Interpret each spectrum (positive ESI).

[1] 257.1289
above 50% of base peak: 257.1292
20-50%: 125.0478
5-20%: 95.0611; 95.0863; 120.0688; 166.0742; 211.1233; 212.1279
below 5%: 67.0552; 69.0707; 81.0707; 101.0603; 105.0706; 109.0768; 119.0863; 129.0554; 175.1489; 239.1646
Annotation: Composition C15H17N2O2+; not identified further. Eluted at 8.7 min.
Assigned peaks: m/z 67.0552 C5H7+ (loss of C10H10N2O2); m/z 69.0707 C5H9+ (loss of C10H8N2O2); m/z 81.0707 C6H9+ (loss of C9H8N2O2); m/z 95.0611 C5H7N2+ (loss of C10H10O2); m/z 95.0863 C7H11+ (loss of C8H6N2O2); m/z 101.0603 C5H9O2+ (loss of C10H8N2); m/z 105.0706 C8H9+ (loss of C7H8N2O2); m/z 109.0768 C6H9N2+ (loss of C9H8O2); m/z 119.0863 C9H11+ (loss of C6H6N2O2); m/z 120.0688 C7H8N2+•; m/z 125.0478 C6H7NO2+•; m/z 166.0742 C8H10N2O2+•; m/z 211.1233 C14H15N2+ (loss of CH2O2); m/z 257.1292 C15H17N2O2+ precursor

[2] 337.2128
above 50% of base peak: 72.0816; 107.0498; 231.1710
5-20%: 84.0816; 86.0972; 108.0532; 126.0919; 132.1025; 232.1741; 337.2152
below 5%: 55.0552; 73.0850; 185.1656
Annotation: Ion C18H29N2O4+, likely [M+H]+ of C18H28N2O4; structure open. Class: Carboxylic acids and derivatives. Eluted at 8.7 min.
Assigned peaks: m/z 72.0816 C4H10N+; m/z 84.0816 C5H10N+; m/z 86.0972 C5H12N+; m/z 107.0498 C7H7O+; m/z 126.0919 C7H12NO+; m/z 132.1025 C6H14NO2+; m/z 231.1710 C11H23N2O3+ (loss of C7H6O); m/z 337.2152 C18H29N2O4+ precursor

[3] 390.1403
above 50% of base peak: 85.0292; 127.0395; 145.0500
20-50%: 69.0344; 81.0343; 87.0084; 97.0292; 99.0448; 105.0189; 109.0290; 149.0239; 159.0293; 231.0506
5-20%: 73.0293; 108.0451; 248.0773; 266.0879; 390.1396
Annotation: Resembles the [M+NH4]+ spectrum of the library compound (Cc1cc(OC2OC(COC(=O)CC(=O)O)C(O)C(O)C2O)c(C(C)C)cc1O, m/z 432.1864); the precursor differs by -C3H6. That gives C16H20O10 ([M+NH4]+). Treat the relationship as a lead only. Eluted at 8.6 min.
Assigned peaks: m/z 69.0344 C4H5O+; m/z 73.0293 C3H5O2+; m/z 81.0343 C5H5O+; m/z 85.0292 C4H5O2+; m/z 87.0084 C3H3O3+; m/z 97.0292 C5H5O2+; m/z 99.0448 C5H7O2+; m/z 105.0189 C3H5O4+; m/z 108.0451 C6H6NO+; m/z 109.0290 C6H5O2+; m/z 127.0395 C6H7O3+; m/z 145.0500 C6H9O4+; m/z 159.0293 C6H7O5+; m/z 231.0506 C9H11O7+ (loss of C7H13NO3); m/z 390.1396 C16H24NO10+ precursor

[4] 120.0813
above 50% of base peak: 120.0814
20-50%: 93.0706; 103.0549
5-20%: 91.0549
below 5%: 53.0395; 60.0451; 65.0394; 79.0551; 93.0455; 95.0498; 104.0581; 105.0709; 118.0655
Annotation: Composition C8H10N+; not identified further. May be an in-source fragment. Eluted at 8.6 min.
Assigned peaks: m/z 79.0551 C6H7+ (loss of C2H3N); m/z 91.0549 C7H7+ (loss of CH3N); m/z 93.0706 C7H9+ (loss of HCN); m/z 103.0549 C8H7+ (loss of NH3); m/z 120.0814 C8H10N+ precursor

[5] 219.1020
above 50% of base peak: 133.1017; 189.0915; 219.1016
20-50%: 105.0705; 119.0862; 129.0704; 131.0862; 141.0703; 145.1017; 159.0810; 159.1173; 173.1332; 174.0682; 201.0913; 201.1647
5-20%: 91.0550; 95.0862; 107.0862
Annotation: Composition C13H15O3+; not identified further. Eluted at 8.7 min.
Assigned peaks: m/z 91.0550 C7H7+ (loss of C6H8O3); m/z 95.0862 C7H11+ (loss of C6H4O3); m/z 105.0705 C8H9+ (loss of C5H6O3); m/z 107.0862 C8H11+ (loss of C5H4O3); m/z 119.0862 C9H11+ (loss of C4H4O3); m/z 129.0704 C10H9+ (loss of C3H6O3); m/z 131.0862 C10H11+ (loss of C3H4O3); m/z 133.1017 C10H13+ (loss of C3H2O3); m/z 141.0703 C11H9+ (loss of C2H6O3); m/z 145.1017 C11H13+ (loss of C2H2O3); m/z 159.0810 C11H11O+ (loss of C2H4O2); m/z 174.0682 C11H10O2+•; m/z 189.0915 C12H13O2+ (loss of CH2O); m/z 201.0913 C13H13O2+ (loss of H2O); m/z 219.1016 C13H15O3+ precursor

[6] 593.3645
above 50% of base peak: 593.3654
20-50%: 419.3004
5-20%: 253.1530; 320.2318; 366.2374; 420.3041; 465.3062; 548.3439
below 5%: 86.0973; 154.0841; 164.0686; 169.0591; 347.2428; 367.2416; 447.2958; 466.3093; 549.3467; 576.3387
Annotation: Ion C27H50N6NaO7+, likely [M+Na]+ of C27H50N6O7; structure open. Class: Carboxylic acids and derivatives. Eluted at 8.7 min.
Assigned peaks: m/z 86.0973 C5H12N+; m/z 154.0841 C6H13NNaO2+; m/z 164.0686 C7H11NNaO2+; m/z 169.0591 C5H10N2NaO3+; m/z 253.1530 C11H22N2NaO3+; m/z 548.3439 C26H47N5NaO6+ (loss of CH3NO); m/z 576.3387 C27H47N5NaO7+ (loss of NH3); m/z 593.3654 C27H50N6NaO7+ precursor

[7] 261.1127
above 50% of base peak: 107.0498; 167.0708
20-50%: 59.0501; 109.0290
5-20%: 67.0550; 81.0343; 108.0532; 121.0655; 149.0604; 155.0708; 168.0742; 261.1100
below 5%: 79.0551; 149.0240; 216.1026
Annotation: Ion C15H17O4+, likely [M+H]+ of C15H16O4; structure open. Eluted at 8.6 min.
Assigned peaks: m/z 59.0501 C3H7O+; m/z 67.0550 C5H7+ (loss of C10H10O4); m/z 81.0343 C5H5O+ (loss of C10H12O3); m/z 107.0498 C7H7O+ (loss of C8H10O3); m/z 109.0290 C6H5O2+ (loss of C9H12O2); m/z 121.0655 C8H9O+ (loss of C7H8O3); m/z 149.0240 C8H5O3+ (loss of C7H12O); m/z 149.0604 C9H9O2+ (loss of C6H8O2); m/z 155.0708 C8H11O3+ (loss of C7H6O); m/z 167.0708 C9H11O3+ (loss of C6H6O)

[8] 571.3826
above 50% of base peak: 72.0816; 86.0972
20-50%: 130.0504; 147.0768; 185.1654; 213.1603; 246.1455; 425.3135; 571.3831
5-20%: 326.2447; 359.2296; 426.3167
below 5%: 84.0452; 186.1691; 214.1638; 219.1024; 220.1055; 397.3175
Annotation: Ion C27H51N6O7+, likely [M+H]+ of C27H50N6O7; structure open. Class: Carboxylic acids and derivatives. Eluted at 8.7 min.
Assigned peaks: m/z 72.0816 C4H10N+; m/z 84.0452 C4H6NO+; m/z 86.0972 C5H12N+; m/z 130.0504 C5H8NO3+; m/z 147.0768 C5H11N2O3+; m/z 185.1654 C10H21N2O+; m/z 213.1603 C11H21N2O2+; m/z 219.1024 C13H15O3+; m/z 220.1055 C6H14N5O4+; m/z 246.1455 C10H20N3O4+; m/z 326.2447 C17H32N3O3+; m/z 425.3135 C22H41N4O4+ (loss of C5H10N2O3); m/z 571.3831 C27H51N6O7+ precursor

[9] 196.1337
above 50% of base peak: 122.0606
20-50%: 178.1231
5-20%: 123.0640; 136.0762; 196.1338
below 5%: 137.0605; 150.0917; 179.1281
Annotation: Composition C11H18NO2+; not identified further. Eluted at 8.7 min.
Assigned peaks: m/z 122.0606 C7H8NO+ (loss of C4H10O); m/z 136.0762 C8H10NO+ (loss of C3H8O); m/z 178.1231 C11H16NO+ (loss of H2O); m/z 196.1338 C11H18NO2+ precursor

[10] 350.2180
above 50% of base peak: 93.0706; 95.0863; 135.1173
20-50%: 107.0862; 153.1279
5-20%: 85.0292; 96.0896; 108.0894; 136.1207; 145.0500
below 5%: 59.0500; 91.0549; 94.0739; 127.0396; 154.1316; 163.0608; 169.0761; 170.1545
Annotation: Ion C16H32NO7+, likely [M+NH4]+ of C16H28O7; structure open. Class: Prenol lipids. Eluted at 8.6 min.
Assigned peaks: m/z 85.0292 C4H5O2+; m/z 93.0706 C7H9+; m/z 95.0863 C7H11+; m/z 107.0862 C8H11+; m/z 135.1173 C10H15+; m/z 145.0500 C6H9O4+; m/z 153.1279 C10H17O+ (loss of C6H15NO6)
Possible structures for C16H28O7 [M+NH4]+ (probability): CC(C)C1(OC2OC(CO)C(O)C(O)C2O)CC=C(CO)CC1: 0.05; CC(C)=CCC(O)C(C)=CCOC1OC(CO)C(O)C(O)C1O: 0.05; none of these: 0.90

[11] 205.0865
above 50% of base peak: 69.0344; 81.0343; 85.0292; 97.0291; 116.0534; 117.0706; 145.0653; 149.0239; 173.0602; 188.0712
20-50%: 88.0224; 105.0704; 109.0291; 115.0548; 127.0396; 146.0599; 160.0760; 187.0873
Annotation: Composition C12H13O3+; not identified further. Eluted at 8.5 min.
Assigned peaks: m/z 69.0344 C4H5O+ (loss of C8H8O2); m/z 81.0343 C5H5O+ (loss of C7H8O2); m/z 85.0292 C4H5O2+ (loss of C8H8O); m/z 97.0291 C5H5O2+ (loss of C7H8O); m/z 105.0704 C8H9+ (loss of C4H4O3); m/z 109.0291 C6H5O2+ (loss of C6H8O); m/z 115.0548 C9H7+ (loss of C3H6O3); m/z 117.0706 C9H9+ (loss of C3H4O3); m/z 127.0396 C6H7O3+ (loss of C6H6); m/z 145.0653 C10H9O+ (loss of C2H4O2); m/z 149.0239 C8H5O3+ (loss of C4H8); m/z 173.0602 C11H9O2+ (loss of CH4O)

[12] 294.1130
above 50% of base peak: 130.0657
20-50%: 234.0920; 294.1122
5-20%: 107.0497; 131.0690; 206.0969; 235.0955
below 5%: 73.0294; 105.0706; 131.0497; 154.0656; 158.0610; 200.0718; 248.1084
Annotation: Ion C18H16NO3+, likely [M+H]+ of C18H15NO3; structure open. Eluted at 8.5 min.
Assigned peaks: m/z 107.0497 C7H7O+ (loss of C11H9NO2); m/z 130.0657 C9H8N+ (loss of C9H8O3); m/z 158.0610 C10H8NO+ (loss of C8H8O2); m/z 206.0969 C15H12N+ (loss of C3H4O3); m/z 234.0920 C16H12NO+ (loss of C2H4O2); m/z 294.1122 C18H16NO3+ precursor

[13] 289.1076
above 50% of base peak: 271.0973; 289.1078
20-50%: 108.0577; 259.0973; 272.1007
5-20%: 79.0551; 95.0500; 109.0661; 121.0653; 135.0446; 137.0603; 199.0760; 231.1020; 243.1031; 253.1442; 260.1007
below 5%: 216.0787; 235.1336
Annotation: Ion C16H17O5+, likely [M+H]+ of C16H16O5; structure open. Class: Benzene and substituted derivatives. Eluted at 8.7 min.
Assigned peaks: m/z 79.0551 C6H7+; m/z 95.0500 C6H7O+ (loss of C10H10O4); m/z 108.0577 C7H8O+•; m/z 109.0661 C7H9O+ (loss of C9H8O4); m/z 121.0653 C8H9O+ (loss of C8H8O4); m/z 135.0446 C8H7O2+ (loss of C8H10O3); m/z 137.0603 C8H9O2+ (loss of C8H8O3); m/z 199.0760 C13H11O2+ (loss of C3H6O3); m/z 231.1020 C14H15O3+ (loss of C2H2O2); m/z 243.1031 C15H15O3+ (loss of CH2O2); m/z 259.0973 C15H15O4+ (loss of CH2O); m/z 271.0973 C16H15O4+ (loss of H2O); m/z 289.1078 C16H17O5+ precursor

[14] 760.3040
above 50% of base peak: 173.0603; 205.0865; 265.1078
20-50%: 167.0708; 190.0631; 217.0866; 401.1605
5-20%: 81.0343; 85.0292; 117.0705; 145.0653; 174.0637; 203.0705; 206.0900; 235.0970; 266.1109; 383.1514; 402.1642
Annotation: Putatively Eleutheroside E (C34H46O18, [M+NH4]+): C1(O)C(Oc2c(OC)cc(C3OCC4C(c5cc(OC)c(OC6OC(CO)C(O)C(O)C6O)c(OC)c5)OCC34)cc2OC)OC(CO)C(O)C1O Stereochemistry is not determined. Class: Lignans, neolignans and related compounds > Lignan glycosides. Eluted at 8.5 min.
Assigned peaks: m/z 81.0343 C5H5O+; m/z 85.0292 C4H5O2+; m/z 145.0653 C10H9O+; m/z 167.0708 C9H11O3+; m/z 173.0603 C11H9O2+; m/z 190.0631 C11H10O3+•; m/z 203.0705 C12H11O3+; m/z 205.0865 C12H13O3+; m/z 217.0866 C13H13O3+; m/z 235.0970 C13H15O4+; m/z 265.1078 C14H17O5+; m/z 383.1514 C22H23O6+; m/z 401.1605 C22H25O7+

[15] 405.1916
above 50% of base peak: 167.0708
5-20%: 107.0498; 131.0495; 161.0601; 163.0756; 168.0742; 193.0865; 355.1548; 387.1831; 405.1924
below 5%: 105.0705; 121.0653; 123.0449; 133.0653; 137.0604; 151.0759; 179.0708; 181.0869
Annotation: Composition C22H29O7+; not identified further. Eluted at 8.7 min.
Assigned peaks: m/z 107.0498 C7H7O+; m/z 131.0495 C9H7O+; m/z 133.0653 C9H9O+; m/z 137.0604 C8H9O2+; m/z 161.0601 C10H9O2+; m/z 163.0756 C10H11O2+; m/z 167.0708 C9H11O3+; m/z 193.0865 C11H13O3+; m/z 355.1548 C21H23O5+ (loss of CH6O2); m/z 387.1831 C22H27O6+ (loss of H2O); m/z 405.1924 C22H29O7+ precursor

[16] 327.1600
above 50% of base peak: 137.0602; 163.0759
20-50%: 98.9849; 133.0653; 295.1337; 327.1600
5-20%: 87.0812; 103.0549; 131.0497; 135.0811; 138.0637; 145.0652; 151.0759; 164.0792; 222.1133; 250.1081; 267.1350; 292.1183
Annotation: Composition C20H23O4+; not identified further. Eluted at 8.7 min.
Assigned peaks: m/z 87.0812 C5H11O+; m/z 103.0549 C8H7+; m/z 131.0497 C9H7O+ (loss of C11H16O3); m/z 133.0653 C9H9O+ (loss of C11H14O3); m/z 135.0811 C9H11O+ (loss of C11H12O3); m/z 137.0602 C8H9O2+ (loss of C12H14O2); m/z 145.0652 C10H9O+ (loss of C10H14O3); m/z 151.0759 C9H11O2+ (loss of C11H12O2); m/z 163.0759 C10H11O2+ (loss of C10H12O2); m/z 295.1337 C19H19O3+ (loss of CH4O); m/z 327.1600 C20H23O4+ precursor

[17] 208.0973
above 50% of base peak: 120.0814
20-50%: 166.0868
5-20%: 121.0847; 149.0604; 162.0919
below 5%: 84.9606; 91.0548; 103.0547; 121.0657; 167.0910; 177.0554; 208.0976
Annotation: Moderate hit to N-acetylphenylalanine, CC(=O)NC(Cc1ccccc1)C(=O)O; C11H13NO3 as [M+H]+. The formula is firmer than the structure. (Organic acids and derivatives / Carboxylic acids and derivatives). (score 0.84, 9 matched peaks). Eluted at 8.6 min.
Assigned peaks: m/z 103.0547 C8H7+ (loss of C3H7NO3); m/z 120.0814 C8H10N+ (loss of C3H4O3); m/z 149.0604 C9H9O2+ (loss of C2H5NO); m/z 162.0919 C10H12NO+ (loss of CH2O2); m/z 166.0868 C9H12NO2+ (loss of C2H2O); m/z 208.0976 C11H14NO3+ precursor

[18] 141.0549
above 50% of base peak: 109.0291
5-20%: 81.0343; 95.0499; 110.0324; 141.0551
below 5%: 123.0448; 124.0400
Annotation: Ion C7H9O3+, likely [M+H]+ of C7H8O3; structure open. Class: Phenols. Eluted at 8.7 min.
Assigned peaks: m/z 81.0343 C5H5O+ (loss of C2H4O2); m/z 95.0499 C6H7O+ (loss of CH2O2); m/z 109.0291 C6H5O2+ (loss of CH4O); m/z 141.0551 C7H9O3+ precursor
Possible structures for C7H8O3 [M+H]+ (probability): 3-Methoxycatechol, COc1cccc(O)c1O: 0.38; 3-hydroxy-6-methoxycyclohexa-2,4-dien-1-one, COC1C=CC(O)=CC1=O: 0.22; 2-methoxycyclohex-4-ene-1,3-dione, COC1C(=O)C=CCC1=O: 0.14; 4-hydroxy-5-methoxycyclohexa-2,4-dien-1-one, COC1=C(O)C=CC(=O)C1: 0.09; 4-Methoxybenzene-1,2-diol, COc1ccc(O)c(O)c1: 0.04; none of these: 0.13

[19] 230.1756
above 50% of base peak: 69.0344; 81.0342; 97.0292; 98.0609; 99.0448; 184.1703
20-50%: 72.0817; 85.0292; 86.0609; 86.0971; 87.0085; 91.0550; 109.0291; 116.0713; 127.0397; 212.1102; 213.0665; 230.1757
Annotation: Ion C12H24NO3+, likely [M+H]+ of C12H23NO3; structure open. Class: Carboxylic acids and derivatives. Eluted at 8.6 min.
Assigned peaks: m/z 69.0344 C4H5O+ (loss of C8H19NO2); m/z 72.0817 C4H10N+ (loss of C8H14O3); m/z 81.0342 C5H5O+ (loss of C7H19NO2); m/z 85.0292 C4H5O2+ (loss of C8H19NO); m/z 86.0609 C4H8NO+ (loss of C8H16O2); m/z 86.0971 C5H12N+ (loss of C7H12O3); m/z 87.0085 C3H3O3+ (loss of C9H21N); m/z 91.0550 C7H7+ (loss of C5H17NO3); m/z 97.0292 C5H5O2+ (loss of C7H19NO); m/z 98.0609 C5H8NO+ (loss of C7H16O2); m/z 99.0448 C5H7O2+ (loss of C7H17NO); m/z 109.0291 C6H5O2+ (loss of C6H19NO); m/z 116.0713 C5H10NO2+ (loss of C7H14O); m/z 184.1703 C11H22NO+ (loss of CH2O2); m/z 230.1757 C12H24NO3+ precursor

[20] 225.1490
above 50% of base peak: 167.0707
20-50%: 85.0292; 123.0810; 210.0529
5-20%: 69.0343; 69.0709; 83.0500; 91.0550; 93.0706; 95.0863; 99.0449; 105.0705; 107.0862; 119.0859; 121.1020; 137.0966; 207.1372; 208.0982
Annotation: Composition C13H21O3+; not identified further. Eluted at 8.6 min.
Assigned peaks: m/z 69.0343 C4H5O+ (loss of C9H16O2); m/z 69.0709 C5H9+ (loss of C8H12O3); m/z 83.0500 C5H7O+ (loss of C8H14O2); m/z 85.0292 C4H5O2+ (loss of C9H16O); m/z 91.0550 C7H7+ (loss of C6H14O3); m/z 93.0706 C7H9+ (loss of C6H12O3); m/z 95.0863 C7H11+ (loss of C6H10O3); m/z 99.0449 C5H7O2+ (loss of C8H14O); m/z 105.0705 C8H9+ (loss of C5H12O3); m/z 107.0862 C8H11+ (loss of C5H10O3); m/z 119.0859 C9H11+ (loss of C4H10O3); m/z 121.1020 C9H13+ (loss of C4H8O3); m/z 123.0810 C8H11O+ (loss of C5H10O2); m/z 137.0966 C9H13O+ (loss of C4H8O2); m/z 167.0707 C9H11O3+ (loss of C4H10)

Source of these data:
Sample origin: Cyrtopodium glutiniferum
Instrument: Q Exactive Plus
Preparation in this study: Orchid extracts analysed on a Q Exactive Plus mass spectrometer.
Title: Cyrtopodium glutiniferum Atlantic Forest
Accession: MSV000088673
